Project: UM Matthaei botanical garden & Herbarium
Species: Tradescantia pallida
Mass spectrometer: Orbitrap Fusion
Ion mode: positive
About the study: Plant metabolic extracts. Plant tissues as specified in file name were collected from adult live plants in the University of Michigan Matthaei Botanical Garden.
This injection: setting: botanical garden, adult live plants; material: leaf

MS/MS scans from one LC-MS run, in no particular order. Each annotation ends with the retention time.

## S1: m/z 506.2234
{"mz": [69.0341,85.0289,91.0395,97.0288,109.0288,123.0443,127.0390,144.0660,145.0494,147.0803,163.0596,165.0908,208.2099], "abundance": [54,999,91,215,69,370,461,48,857,88,240,756,40], "assignment": ["","C4H5O2+","C3H7O3+","C5H5O2+","C6H5O2+","C7H7O2+","C6H7O3+","","C6H9O4+","C10H11O+","C6H11O5+","C10H13O2+",""]}
Annotation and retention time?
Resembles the [M+NH4]+ spectrum of Glucopyranoside, 2-hydroxy-4-(2-propen-1-yl)phenyl 6-O-beta-D-glucopyranosyl- (CC=Cc1ccc(OC2OC(COC3OC(CO)C(O)C(O)C3O)C(O)C(O)C2O)c(O)c1, m/z 492.2076); the precursor differs by +CH2. That gives C22H32O12 ([M+NH4]+). Probably one more CH2 (methylated form or homolog); the site is not known. The link is tentative. tR 4.8 min.

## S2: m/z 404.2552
{"mz": [83.0499,112.1121,129.1388,145.0281,154.1225,155.1177,177.0546,211.1800,228.2070,234.1124,254.1861,305.1861,386.2429,387.2278,404.2542], "abundance": [9,10,9,15,57,12,230,10,212,671,9,8,20,35,999], "assignment": ["","","","","C9H16NO+","","C10H9O3+","","C12H26N3O+","C13H16NO3+","","","","C22H31N2O4+ (NH3 lost)","precursor"]}
Identity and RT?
C22H34N3O4+; most likely C22H33N3O4 as [M+H]+. No structure assigned. Confidence 0.99. tR 4.1 min.
Possible structures for C22H33N3O4 [M+H]+ (probability): CC=C(C)C(=O)NCCCCNCCCNC(=O)C=Cc1ccc(O)c(OC)c1 (in silico) (0.13) | none of these (0.87)

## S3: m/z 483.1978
{"mz": [82.8952,89.0476,241.1336,267.1129,285.1235,303.1332,322.1431], "abundance": [41,38,97,350,999,141,53], "assignment": ["","","C15H17N2O+","","C16H17N2O3+","C16H19N2O4+","C20H20NO3+"]}
Identity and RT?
C22H31N2O10+; most likely C22H30N2O10 as [M+H]+. No structure assigned. Confidence 0.96. tR 4.0 min.

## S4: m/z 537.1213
{"mz": [147.0439,169.0259,183.0260,185.0421,187.0369,211.0212,229.0317,375.0683,391.0840,537.1217], "abundance": [45,137,13,15,12,71,999,717,35,53], "assignment": ["C9H7O2+","C9H6NaO2+","","","","C7H8NaO6+","C7H10NaO7+","C16H16NaO9+","","precursor"]}
What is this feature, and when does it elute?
C22H26NaO14+; most likely C22H26O14 as [M+Na]+. No structure assigned. Confidence 0.99. tR 4.7 min.

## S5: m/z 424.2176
{"mz": [85.0288,109.1013,111.0444,145.0492,163.1116,180.0859,181.1224,191.1064,209.1169,227.1277,237.9708,245.1377,336.6687], "abundance": [17,24,13,14,34,14,77,210,155,999,14,46,11], "assignment": ["C4H5O2+","","C6H7O2+","C6H9O4+","C11H15O+","","C11H17O2+","C12H15O2+","C12H17O3+","C12H19O4+","","",""]}
Which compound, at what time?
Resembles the [M+NH4]+ spectrum of 12:4+3O fatty acyl hexoside (O=C(O)CC1CCC(=O)C1CC=CCCOC1OC(CO)C(O)C(O)C1O, m/z 406.2072); the precursor differs by +H2O. That gives C18H34NO10+. Treat the relationship as a lead only. tR 4.6 min.

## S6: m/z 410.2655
{"mz": [81.1089,142.1224,153.1574,155.1179,166.0726,172.1441,177.0548,216.2074,234.1126,242.1862,336.7763,336.8106,375.2280,392.2539,410.2646], "abundance": [23,40,25,213,26,109,135,185,431,241,34,41,48,999,293], "assignment": ["","","","C8H15N2O+","","C8H18N3O+","C10H9O3+","C11H26N3O+","C13H16NO3+","C12H24N3O2+","","","C21H31N2O4+ (H2O + NH3 lost)","C21H34N3O4+ (H2O lost)","precursor"]}
What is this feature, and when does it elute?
C21H36N3O5+; most likely C21H35N3O5 as [M+H]+. No structure assigned. Confidence 0.78. tR 2.0 min.
Possible structures for C21H35N3O5 [M+H]+ (probability): CCCC(=O)NCCCCNCCCNC(=O)CC(O)c1ccc(O)c(OC)c1 (in silico) (0.15) | none of these (0.85)

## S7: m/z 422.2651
{"mz": [58.0168,71.0343,83.0501,154.1232,155.1179,170.0099,177.0543,218.8649,228.2075,234.1123,254.1867,272.7686,303.0402,336.7077,336.7411,404.2542,404.3069,410.2401,422.2649], "abundance": [25,21,21,61,187,25,159,27,150,488,175,27,28,34,49,999,53,28,350], "assignment": ["","","","C9H16NO+","C8H15N2O+","","C10H9O3+","","C12H26N3O+","C13H16NO3+","C13H24N3O2+","","","","","C22H34N3O4+ (H2O lost)","","","precursor"]}
Annotation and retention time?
Best ion formula, uncertain: C22H36N3O5+. Confidence 0.78. tR 3.6 min.

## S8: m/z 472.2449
{"mz": [67.9366,151.0383,177.0546,181.0975,187.2043,191.1130,222.1131,234.1122,296.1971,400.7070,455.2195,472.2441], "abundance": [22,40,262,23,26,25,61,657,239,29,41,999], "assignment": ["","","C10H9O3+","","","","C12H16NO3+","C13H16NO3+","C15H26N3O3+","","C25H31N2O6+ (NH3 lost)","precursor"]}
Annotation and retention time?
C25H34N3O6+; most likely C25H33N3O6 as [M+H]+. No structure assigned. Likely class: Benzene and substituted derivatives. Confidence 0.95. tR 4.2 min.
Possible structures for C25H33N3O6 [M+H]+ (probability): COc1cc(C=CC(=O)NCCCNCCCCNC(=O)c2ccc(O)c(OC)c2)ccc1O (in silico) (0.21) | none of these (0.79)

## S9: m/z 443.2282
{"mz": [69.0342,85.0291,95.0859,97.0288,105.0187,107.0859,109.0287,109.1014,121.1012,123.1166,127.0389,135.1168,137.1324,145.0495,149.1324,163.1476,175.1479,177.1637,205.1577,285.1864,389.1920,407.2045], "abundance": [84,171,203,86,99,136,84,61,255,108,340,156,66,67,64,46,157,999,47,60,47,60], "assignment": ["C4H5O+","C4H5O2+","C7H11+","C5H5O2+","C3H5O4+","C8H11+","C6H5O2+","C8H13+","C9H13+","C9H15+","C6H7O3+","C10H15+","C10H17+","C6H9O4+","C11H17+","C12H19+","C13H19+","C13H21+","","C19H25O2+","",""]}
What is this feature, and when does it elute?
Composition C22H35O9+; not identified further. Confidence 0.99. tR 4.9 min.

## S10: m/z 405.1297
{"mz": [82.8832,225.0638,245.1289,267.0764,281.0907,283.1065,289.1175,293.0902,299.1024,301.1187,309.0858,311.1024,317.0763,317.1124,327.0974,329.1138,337.0824,345.1081,355.0910,373.1027,387.1198,405.1287], "abundance": [15,11,135,16,20,14,65,17,111,19,83,59,11,29,389,57,21,593,77,999,49,107], "assignment": ["","","C14H17N2O2+","","","","","","C16H15N2O4+","","","C17H15N2O4+ (C2H6O4 lost)","","","C17H15N2O5+ (C2H6O3 lost)","C17H17N2O5+ (C2H4O3 lost)","","C17H17N2O6+ (C2H4O2 lost)","","C18H17N2O7+ (CH4O lost)","C19H19N2O7+ (H2O lost)","precursor"]}
Annotation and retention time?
C19H21N2O8+; most likely C19H20N2O8 as [M+H]+. No structure assigned. Confidence 0.86. tR 4.8 min.

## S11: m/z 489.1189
{"mz": [95.0496,118.0318,119.0494,121.0286,123.0441,147.0439,165.0546,187.0403,203.0351,233.0590,251.0704,261.0547,279.0650,279.0927,281.0809,297.0769,307.0596,325.0697,425.9359,489.1177], "abundance": [91,43,410,227,975,455,999,47,54,229,70,228,888,74,153,126,771,514,61,179], "assignment": ["C6H7O+","","C8H7O+","C7H5O2+","C7H7O2+","C9H7O2+","C9H9O3+","C11H7O3+","C11H7O4+","","C16H11O3+","C17H9O3+","C17H11O4+","","C17H13O4+","C17H13O5+","C18H11O5+","","","precursor"]}
What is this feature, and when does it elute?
Composition C27H21O9+; not identified further. Confidence 0.96. tR 5.0 min.

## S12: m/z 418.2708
{"mz": [145.0283,154.1225,155.1180,168.1382,177.0545,225.1960,234.1122,242.2224,268.2010,305.1851,400.2598,401.2431,418.2695], "abundance": [17,19,12,40,277,17,695,239,7,7,19,32,999], "assignment": ["","","","C10H18NO+","C10H9O3+","","C13H16NO3+","C13H28N3O+","","","","C23H33N2O4+ (NH3 lost)","precursor"]}
Identity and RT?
C23H36N3O4+; most likely C23H35N3O4 as [M+H]+. No structure assigned. Likely class: Phenols. Confidence 0.98. tR 4.6 min.
Possible structures for C23H35N3O4 [M+H]+ (probability): COc1cc(C=CC(=O)NCCCNCCCCNC(=O)C2CCCC2)ccc1O (in silico) (0.13) | C=CCCCC(=O)NCCCCNCCCNC(=O)C=Cc1ccc(O)c(OC)c1 (in silico) (0.03) | none of these (0.84)

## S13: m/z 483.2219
{"mz": [56.0858,103.1023,147.0897,217.1598,241.8680,245.0626,287.0380,289.0530,378.9898,439.2310,483.2230], "abundance": [12,18,16,18,18,85,45,385,15,125,999], "assignment": ["","","","C15H21O+","","C8H14NaO7+","C9H12NaO9+","C9H14NaO9+","","C21H36NaO8+ (CO2 lost)","precursor"]}
Annotation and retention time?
C22H36NaO10+; most likely C22H36O10 as [M+Na]+. No structure assigned. Confidence 0.97. tR 4.9 min.
Possible structures for C22H36O10 [M+Na]+ (probability): CC1=C(CCC(C)O)C(C)(C)CC(OC2OC(COC(=O)CC(=O)O)C(O)C(O)C2O)C1 (in silico) (0.08) | CC(C=CC1C(C)CC(O)CC1(C)C)OC1OC(COC(=O)CC(=O)O)C(O)C(O)C1O (in silico) (0.05) | none of these (0.87)

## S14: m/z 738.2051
{"mz": [119.0493,123.0440,139.0390,147.0441,163.0390,165.0546,181.0493,231.0282,249.0541,251.0701,269.0815,277.0476,279.0648,281.0806,295.0582,297.0754,313.0704,323.0543,341.0649,386.7847,477.1190,505.1131], "abundance": [83,210,144,191,109,999,215,55,62,62,52,76,235,69,226,348,132,285,187,48,82,80], "assignment": ["C8H7O+","C7H7O2+","C7H7O3+","C9H7O2+","C9H7O3+","C9H9O3+","C9H9O4+","C12H7O5+","C16H9O3+","C16H11O3+","C16H13O4+","","C17H11O4+","C17H13O4+","","C17H13O5+","C17H13O6+","C18H11O6+","C18H13O7+","","C26H21O9+","C27H21O10+"]}
Identity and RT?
C36H36NO16+; most likely C36H32O16 as [M+NH4]+. No structure assigned. Likely class: 2-arylbenzofuran flavonoids. Confidence 0.98. tR 5.2 min.

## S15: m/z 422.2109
{"mz": [72.0814,94.9322,101.0061,132.1193,145.0282,155.1173,158.0632,172.0786,176.0933,177.0546,229.1380,234.1123,246.1634,343.2491,372.0726,381.1517,404.1996,405.1843,422.2104], "abundance": [13,12,23,13,33,16,33,52,16,332,33,577,394,16,15,30,20,34,999], "assignment": ["","","C4H5OS+","","C9H5O2+","","C7H12NOS+","C8H14NOS+","","C10H9O3+","C11H21N2OS+","C13H16NO3+","C11H24N3OS+","","","","","C21H29N2O4S+ (NH3 lost)","precursor"]}
Which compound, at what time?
C21H32N3O4S+; most likely C21H31N3O4S as [M+H]+. No structure assigned. Likely class: Phenols. Confidence 0.91. tR 4.2 min.
Possible structures for C21H31N3O4S [M+H]+ (probability): COc1cc(C=CC(=O)NCCCNCCCCNC(=O)C=CSC)ccc1O (in silico) (0.12) | CC=C(S)C(=O)NCCCCNCCCNC(=O)C=Cc1ccc(O)c(OC)c1 (in silico) (0.03) | none of these (0.85)

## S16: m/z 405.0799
{"mz": [147.0441,169.0255,187.0365,213.0370,215.0528,233.0799,241.0322,245.1280,259.0423,261.0759,279.0858,283.0575,289.1179,299.1028,301.0681,319.0790,327.0969,329.1133,345.1079,361.0884,373.1027,405.0792], "abundance": [94,79,50,28,45,28,49,45,492,83,24,46,34,31,130,57,99,26,272,31,225,999], "assignment": ["C9H7O2+","C9H6NaO2+","C9H8NaO3+","C7H10NaO6+","C7H12NaO6+","","C8H10NaO7+","","C8H12NaO8+","C14H13O5+","C14H15O6+","C14H12NaO5+","","","C14H14NaO6+","C14H16NaO7+ (C3H2O3 lost)","","","","","","precursor"]}
Identity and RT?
C17H18NaO10+; most likely C17H18O10 as [M+Na]+. No structure assigned. Likely class: Cinnamic acids and derivatives. Confidence 0.94. tR 4.9 min.

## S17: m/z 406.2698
{"mz": [112.1123,129.1390,145.0283,155.1171,156.1383,172.1443,177.0546,178.0583,213.1957,228.2068,229.2106,230.2227,234.1123,235.1163,236.1180,256.2025,305.1868,388.2589,389.2432,406.2695], "abundance": [7,10,23,11,42,7,265,6,14,6,8,269,460,11,12,9,9,15,19,999], "assignment": ["","","C9H5O2+","","C9H18NO+","","C10H9O3+","","","","","C12H28N3O+","C13H16NO3+","","","","","","C22H33N2O4+ (NH3 lost)","precursor"]}
Which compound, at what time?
C22H36N3O4+; most likely C22H35N3O4 as [M+H]+. No structure assigned. Confidence 0.99. tR 4.2 min.
Possible structures for C22H35N3O4 [M+H]+ (probability): CCCCC(=O)NCCCCNCCCNC(=O)C=Cc1ccc(O)c(OC)c1 (in silico) (0.12) | CCC(C)C(=O)NCCCCNCCCNC(=O)C=Cc1ccc(O)c(OC)c1 (in silico) (0.04) | none of these (0.84)

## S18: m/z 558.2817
{"mz": [65.0726,72.0813,119.0494,129.1387,146.1655,147.0442,155.1177,172.1441,175.0390,207.0652,263.1405,264.1230,278.1382,281.1501,334.2126,335.1964,352.2229,378.2011,540.2700,541.2546,551.9684,558.2808], "abundance": [7,17,7,14,9,12,11,15,92,645,11,634,59,23,23,64,496,27,24,30,9,999], "assignment": ["","","","","","","","","C10H7O3+","C11H11O4+","","C14H18NO4+","C15H20NO4+","","","C18H27N2O4+","C18H30N3O4+","","","C29H37N2O8+ (NH3 lost)","","precursor"]}
Identity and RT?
C29H40N3O8+; most likely C29H39N3O8 as [M+H]+. No structure assigned. Confidence 1.00. tR 4.4 min.
Possible structures for C29H39N3O8 [M+H]+ (probability): N(1),N(8)-bis(sinapoyl)-spermidine, COc1cc(C=CC(=O)NCCCCNCCCNC(=O)C=Cc2cc(OC)c(O)c(OC)c2)cc(OC)c1O (0.54) | COc1cc(C=CC(=O)NCCCCN(CCCN)C(=O)C=Cc2cc(OC)c(O)c(OC)c2)cc(OC)c1O (0.11) | COc1cc(C=CC(=O)NCCCN(CCCCN)C(=O)C=Cc2cc(OC)c(O)c(OC)c2)cc(OC)c1O (0.09) | none of these (0.26)

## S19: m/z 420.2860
{"mz": [129.1386,145.0283,155.1178,156.1382,170.1539,172.1443,177.0546,226.2273,227.2118,234.1123,244.2381,270.2167,305.1864,402.2750,403.2594,420.2853], "abundance": [9,16,9,18,38,6,244,9,13,618,207,9,8,20,35,999], "assignment": ["","","","","C10H20NO+","","C10H9O3+","","","C13H16NO3+","C13H30N3O+","","","","C23H35N2O4+ (NH3 lost)","precursor"]}
Identity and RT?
C23H38N3O4+; most likely C23H37N3O4 as [M+H]+. No structure assigned. Confidence 0.99. tR 4.8 min.
Possible structures for C23H37N3O4 [M+H]+ (probability): CCCCCC(=O)NCCCCNCCCNC(=O)C=Cc1ccc(O)c(OC)c1 (in silico) (0.08) | COc1cc(C=CC(=O)NCCCNCCCCNC(=O)C(C)C(C)C)ccc1O (in silico) (0.07) | none of these (0.85)

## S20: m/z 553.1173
{"mz": [50.0139,82.8867,163.0392,185.0210,185.0423,211.0214,229.0318,264.8998,391.0628,391.2087,428.7254,553.1185], "abundance": [11,12,29,107,14,51,999,12,660,78,15,58], "assignment": ["","","","C9H6NaO3+","","C7H8NaO6+","C7H10NaO7+","","C16H16NaO10+","","","precursor"]}
Annotation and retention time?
C22H26NaO15+; most likely C22H26O15 as [M+Na]+. No structure assigned. Confidence 0.99. tR 4.4 min.

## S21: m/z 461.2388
{"mz": [81.0704,83.0860,85.0290,95.0859,97.0288,99.0808,105.0185,107.0859,109.0287,109.1019,111.0807,121.1014,123.1170,125.0961,127.0392,135.1170,137.1326,145.0496,149.1325,177.1637,195.1743,213.1848], "abundance": [29,18,94,87,34,64,92,67,19,19,27,144,20,31,101,36,25,36,22,999,220,219], "assignment": ["","","C4H5O2+","C7H11+","","C6H11O+","C3H5O4+","C8H11+","","","","C9H13+","","","C6H7O3+","","","","","C13H21+","C13H23O+","C13H25O2+"]}
Which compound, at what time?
Composition C22H37O10+; not identified further. Confidence 1.00. tR 4.9 min.

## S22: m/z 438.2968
{"mz": [139.1120,155.1179,170.1543,172.1445,177.0542,204.1028,234.1121,241.1420,244.2386,249.8252,270.2165,292.2013,403.2574,420.2853,421.2138,438.2968], "abundance": [52,147,55,127,128,62,360,30,172,27,246,47,36,999,37,320], "assignment": ["C9H15O+","C8H15N2O+","C10H20NO+","C8H18N3O+","C10H9O3+","C12H14NO2+","C13H16NO3+","","C13H30N3O+","","","C16H26N3O2+","","C23H38N3O4+ (H2O lost)","","precursor"]}
What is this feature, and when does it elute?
Ion C23H40N3O5+; neutral C23H39N3O5, RDBE 6; structure open. tR 4.3 min.

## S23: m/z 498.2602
{"mz": [129.1385,146.1655,147.0438,172.1443,175.0389,177.0546,204.1013,207.0650,218.1173,227.1297,234.1125,264.1230,266.7629,283.1543,292.2019,301.1649,322.2119,335.1954,352.2227,480.2472,481.2348,498.2602], "abundance": [15,18,63,14,42,40,20,312,56,12,30,563,13,35,277,33,40,37,74,24,42,999], "assignment": ["","","C9H7O2+","","C10H7O3+","C10H9O3+","","C11H11O4+","C13H16NO2+","","C13H16NO3+","C14H18NO4+","","C15H23O5+","C16H26N3O2+","C15H25O6+","C17H28N3O3+","","C18H30N3O4+","","C27H33N2O6+ (NH3 lost)","precursor"]}
Annotation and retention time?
C27H36N3O6+; most likely C27H35N3O6 as [M+H]+. No structure assigned. Confidence 0.99. tR 4.4 min.
Possible structures for C27H35N3O6 [M+H]+ (probability): COc1cc(C=CC(=O)N(CCCN)CCCCNC(=O)C=Cc2ccc(O)cc2)cc(OC)c1O (in silico) (0.06) | COc1cc(C=CC(=O)NCCCNCCCCNC(=O)C=Cc2ccc(O)cc2)cc(OC)c1O (in silico) (0.05) | COc1cc(C=CC(=O)NCCCN(CCCCN)C(=O)C=Cc2ccc(O)cc2)cc(OC)c1O (in silico) (0.04) | none of these (0.85)

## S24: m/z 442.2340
{"mz": [100.9192,155.1190,177.0284,177.0546,192.1020,204.1018,234.1124,266.1862,336.6577,336.7852,375.9929,425.2072,442.2335], "abundance": [16,21,17,249,52,29,660,238,31,18,20,30,999], "assignment": ["","","","C10H9O3+","C11H14NO2+","C12H14NO2+","C13H16NO3+","C14H24N3O2+","","","","C24H29N2O5+ (NH3 lost)","precursor"]}
What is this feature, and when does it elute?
C24H32N3O5+; most likely C24H31N3O5 as [M+H]+. No structure assigned. Likely class: Phenols. Confidence 0.99. tR 4.1 min.
Possible structures for C24H31N3O5 [M+H]+ (probability): COc1cc(C=CC(=O)NCCCNCCCCNC(=O)c2ccc(O)cc2)ccc1O (in silico) (0.15) | none of these (0.85)

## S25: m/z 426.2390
{"mz": [53.9420,82.8985,145.0278,155.1183,170.8886,176.1070,177.0544,208.9132,218.9558,230.9407,234.1123,241.9340,250.1915,276.1737,345.1514,355.6509,375.9728,409.2097,426.2385], "abundance": [14,25,35,26,18,39,286,19,20,19,533,16,391,17,18,19,25,46,999], "assignment": ["","","C9H5O2+","C8H15N2O+","","C11H14NO+","C10H9O3+","","","","C13H16NO3+","","C14H24N3O+","","","","","","precursor"]}
What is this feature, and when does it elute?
C24H32N3O4+; most likely C24H31N3O4 as [M+H]+. No structure assigned. Confidence 0.96. tR 4.3 min.
Possible structures for C24H31N3O4 [M+H]+ (probability): COc1cc(C=CC(=O)NCCCNCCCCNC(=O)c2ccccc2)ccc1O (in silico) (0.15) | COc1cc(C=CC(=O)N(CCCN)CCCCNC(=O)c2ccccc2)ccc1O (in silico) (0.03) | none of these (0.82)
